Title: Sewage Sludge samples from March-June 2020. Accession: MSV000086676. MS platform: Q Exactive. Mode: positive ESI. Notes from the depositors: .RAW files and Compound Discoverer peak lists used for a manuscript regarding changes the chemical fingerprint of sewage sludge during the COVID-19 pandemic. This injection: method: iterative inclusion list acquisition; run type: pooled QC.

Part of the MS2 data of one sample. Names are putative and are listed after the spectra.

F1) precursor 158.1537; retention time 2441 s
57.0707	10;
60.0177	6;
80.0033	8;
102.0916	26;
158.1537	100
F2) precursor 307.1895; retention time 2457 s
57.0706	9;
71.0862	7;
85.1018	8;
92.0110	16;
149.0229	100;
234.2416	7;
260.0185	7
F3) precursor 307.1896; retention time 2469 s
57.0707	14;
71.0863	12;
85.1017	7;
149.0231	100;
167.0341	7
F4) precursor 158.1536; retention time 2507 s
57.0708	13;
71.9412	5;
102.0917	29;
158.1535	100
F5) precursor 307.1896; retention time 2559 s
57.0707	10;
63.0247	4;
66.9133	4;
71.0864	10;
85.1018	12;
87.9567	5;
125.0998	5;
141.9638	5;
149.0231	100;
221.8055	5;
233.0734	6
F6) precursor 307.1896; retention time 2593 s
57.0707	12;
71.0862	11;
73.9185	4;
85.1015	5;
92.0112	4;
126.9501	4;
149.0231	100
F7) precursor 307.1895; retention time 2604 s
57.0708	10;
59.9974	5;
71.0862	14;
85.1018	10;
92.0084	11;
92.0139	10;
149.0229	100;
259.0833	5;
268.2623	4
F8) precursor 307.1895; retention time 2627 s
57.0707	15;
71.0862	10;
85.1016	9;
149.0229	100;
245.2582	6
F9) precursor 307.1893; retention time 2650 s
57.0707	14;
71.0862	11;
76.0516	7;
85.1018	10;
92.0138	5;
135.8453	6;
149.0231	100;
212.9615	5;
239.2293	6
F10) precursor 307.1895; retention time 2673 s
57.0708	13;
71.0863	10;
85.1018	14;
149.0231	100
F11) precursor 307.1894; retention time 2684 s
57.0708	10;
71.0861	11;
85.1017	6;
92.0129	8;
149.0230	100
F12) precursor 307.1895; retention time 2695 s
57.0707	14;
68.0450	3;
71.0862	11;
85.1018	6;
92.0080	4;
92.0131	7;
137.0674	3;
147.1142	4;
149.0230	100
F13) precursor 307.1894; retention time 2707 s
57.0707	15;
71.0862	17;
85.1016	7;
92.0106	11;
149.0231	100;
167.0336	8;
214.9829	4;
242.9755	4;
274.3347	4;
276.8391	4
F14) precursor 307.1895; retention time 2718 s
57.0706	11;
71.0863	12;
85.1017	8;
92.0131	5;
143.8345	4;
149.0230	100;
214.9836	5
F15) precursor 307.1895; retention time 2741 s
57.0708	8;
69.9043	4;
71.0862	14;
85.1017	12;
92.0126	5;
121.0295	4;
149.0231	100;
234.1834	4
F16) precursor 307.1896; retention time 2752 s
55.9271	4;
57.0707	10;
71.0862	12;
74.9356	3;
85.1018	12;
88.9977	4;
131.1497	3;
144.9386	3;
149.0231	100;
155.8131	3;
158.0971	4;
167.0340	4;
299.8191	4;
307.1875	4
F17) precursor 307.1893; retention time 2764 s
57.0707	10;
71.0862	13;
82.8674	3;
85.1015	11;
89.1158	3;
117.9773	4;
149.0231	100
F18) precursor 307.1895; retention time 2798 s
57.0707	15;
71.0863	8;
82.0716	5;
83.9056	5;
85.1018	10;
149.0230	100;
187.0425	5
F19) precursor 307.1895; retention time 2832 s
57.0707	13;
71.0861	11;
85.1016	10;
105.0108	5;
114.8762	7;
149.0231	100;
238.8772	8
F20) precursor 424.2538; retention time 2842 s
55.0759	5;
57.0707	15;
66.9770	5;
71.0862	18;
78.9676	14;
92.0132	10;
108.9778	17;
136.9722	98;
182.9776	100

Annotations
F1 (158.1537): Likely formula C9H19NO ([M+H]+, ion C9H20NO+).
Candidates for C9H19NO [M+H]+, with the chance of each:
  N,N-dibutylformamide, CCCCN(C=O)CCCC 40%
  N-tert-butyl-2,2-dimethylpropanamide, CC(C)(C)NC(=O)C(C)(C)C 3%
  something else 57%
Assigned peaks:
  m/z 158.1537 C9H20NO+ (precursor)
  m/z 102.0916 C5H12NO+ loss of C4H8
  m/z 57.0707 C4H9+
F2 (307.1895): Likely formula C18H26O4 ([M+H]+, ion C18H27O4+). Likely class: Benzene and substituted derivatives.
Assigned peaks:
  m/z 149.0229 C8H5O3+
  m/z 85.1018 C6H13+
  m/z 71.0862 C5H11+
  m/z 57.0706 C4H9+
F3 (307.1896): Likely formula C18H26O4 ([M+H]+, ion C18H27O4+).
Assigned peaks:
  m/z 167.0341 C8H7O4+
  m/z 149.0231 C8H5O3+
  m/z 85.1017 C6H13+
  m/z 71.0863 C5H11+
  m/z 57.0707 C4H9+
F4 (158.1536): Likely formula C9H19NO ([M+H]+, ion C9H20NO+).
Candidates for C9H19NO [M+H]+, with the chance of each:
  N-tert-butyl-2,2-dimethylpropanamide, CC(C)(C)NC(=O)C(C)(C)C 14%
  something else 86%
Assigned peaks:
  m/z 158.1535 C9H20NO+ (precursor)
  m/z 102.0917 C5H12NO+ loss of C4H8
  m/z 57.0708 C4H9+
F5 (307.1896): Likely formula C18H26O4 ([M+H]+, ion C18H27O4+). Likely class: Benzene and substituted derivatives.
Assigned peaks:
  m/z 149.0231 C8H5O3+
  m/z 85.1018 C6H13+
  m/z 71.0864 C5H11+
  m/z 57.0707 C4H9+
F6 (307.1896): Likely formula C18H26O4 ([M+H]+, ion C18H27O4+). Likely class: Benzene and substituted derivatives.
Assigned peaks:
  m/z 149.0231 C8H5O3+
  m/z 85.1015 C6H13+
  m/z 71.0862 C5H11+
  m/z 57.0707 C4H9+
F7 (307.1895): Likely formula C18H26O4 ([M+H]+, ion C18H27O4+). Likely class: Benzene and substituted derivatives.
Assigned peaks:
  m/z 149.0229 C8H5O3+
  m/z 85.1018 C6H13+
  m/z 71.0862 C5H11+
  m/z 57.0708 C4H9+
F8 (307.1895): Likely formula C18H26O4 ([M+H]+, ion C18H27O4+). Likely class: Benzene and substituted derivatives.
Assigned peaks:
  m/z 149.0229 C8H5O3+
  m/z 85.1016 C6H13+
  m/z 71.0862 C5H11+
  m/z 57.0707 C4H9+
F9 (307.1893): Likely formula C18H26O4 ([M+H]+, ion C18H27O4+). Likely class: Benzene and substituted derivatives.
Assigned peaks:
  m/z 149.0231 C8H5O3+
  m/z 85.1018 C6H13+
  m/z 71.0862 C5H11+
  m/z 57.0707 C4H9+
F10 (307.1895): Likely formula C18H26O4 ([M+H]+, ion C18H27O4+). Likely class: Benzene and substituted derivatives.
Assigned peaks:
  m/z 149.0231 C8H5O3+
  m/z 85.1018 C6H13+
  m/z 71.0863 C5H11+
  m/z 57.0708 C4H9+
F11 (307.1894): Likely formula C18H26O4 ([M+H]+, ion C18H27O4+). Likely class: Benzene and substituted derivatives.
Assigned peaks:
  m/z 149.0230 C8H5O3+
  m/z 85.1017 C6H13+
  m/z 71.0861 C5H11+
  m/z 57.0708 C4H9+
F12 (307.1895): Likely formula C18H26O4 ([M+H]+, ion C18H27O4+). Likely class: Benzene and substituted derivatives.
Assigned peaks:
  m/z 149.0230 C8H5O3+
  m/z 85.1018 C6H13+
  m/z 71.0862 C5H11+
  m/z 57.0707 C4H9+
F13 (307.1894): Likely formula C18H26O4 ([M+H]+, ion C18H27O4+). Likely class: Benzene and substituted derivatives.
Assigned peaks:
  m/z 167.0336 C8H7O4+
  m/z 149.0231 C8H5O3+
  m/z 85.1016 C6H13+
  m/z 71.0862 C5H11+
  m/z 57.0707 C4H9+
F14 (307.1895): Likely formula C18H26O4 ([M+H]+, ion C18H27O4+). Likely class: Benzene and substituted derivatives.
Assigned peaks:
  m/z 149.0230 C8H5O3+
  m/z 85.1017 C6H13+
  m/z 71.0863 C5H11+
  m/z 57.0706 C4H9+
F15 (307.1895): Likely formula C18H26O4 ([M+H]+, ion C18H27O4+). Likely class: Benzene and substituted derivatives.
Assigned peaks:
  m/z 149.0231 C8H5O3+
  m/z 121.0295 C7H5O2+
  m/z 85.1017 C6H13+
  m/z 71.0862 C5H11+
  m/z 57.0708 C4H9+
F16 (307.1896): Likely formula C18H26O4 ([M+H]+, ion C18H27O4+). Likely class: Benzene and substituted derivatives.
Assigned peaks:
  m/z 307.1875 C18H27O4+ (precursor)
  m/z 167.0340 C8H7O4+
  m/z 149.0231 C8H5O3+
  m/z 85.1018 C6H13+
  m/z 71.0862 C5H11+
  m/z 57.0707 C4H9+
F17 (307.1893): Likely formula C18H26O4 ([M+H]+, ion C18H27O4+). Likely class: Benzene and substituted derivatives.
Assigned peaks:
  m/z 149.0231 C8H5O3+
  m/z 85.1015 C6H13+
  m/z 71.0862 C5H11+
  m/z 57.0707 C4H9+
F18 (307.1895): Likely formula C18H26O4 ([M+H]+, ion C18H27O4+). Likely class: Benzene and substituted derivatives.
Assigned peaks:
  m/z 149.0230 C8H5O3+
  m/z 85.1018 C6H13+
  m/z 71.0863 C5H11+
  m/z 57.0707 C4H9+
F19 (307.1895): Likely formula C18H26O4 ([M+H]+, ion C18H27O4+). Likely class: Benzene and substituted derivatives.
Assigned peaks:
  m/z 149.0231 C8H5O3+
  m/z 85.1016 C6H13+
  m/z 71.0861 C5H11+
  m/z 57.0707 C4H9+
F20 (424.2538): Likely formula C20H38O4S2 ([M+NH4]+, ion C20H42NO4S2+).
Candidates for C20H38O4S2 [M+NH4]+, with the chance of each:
  CCCCC(CC)COC(=O)CSSCC(=O)OCC(CC)CCCC 21%
  CC(C)CCCCCOC(=O)CSSCC(=O)OCCCCCC(C)C 7%
  octyl 2-[(2-octoxy-2-oxoethyl)disulfanyl]acetate, CCCCCCCCOC(=O)CSSCC(=O)OCCCCCCCC 4%
  CCCCCC(CC)OC(=O)CSSCC(=O)OC(CC)CCCCC 4%
  something else 64%
Assigned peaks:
  m/z 182.9776 C4H7O4S2+
  m/z 136.9722 C3H5O2S2+
  m/z 108.9778 C2H5OS2+
  m/z 78.9676 CH3S2+
  m/z 71.0862 C5H11+
  m/z 57.0707 C4H9+
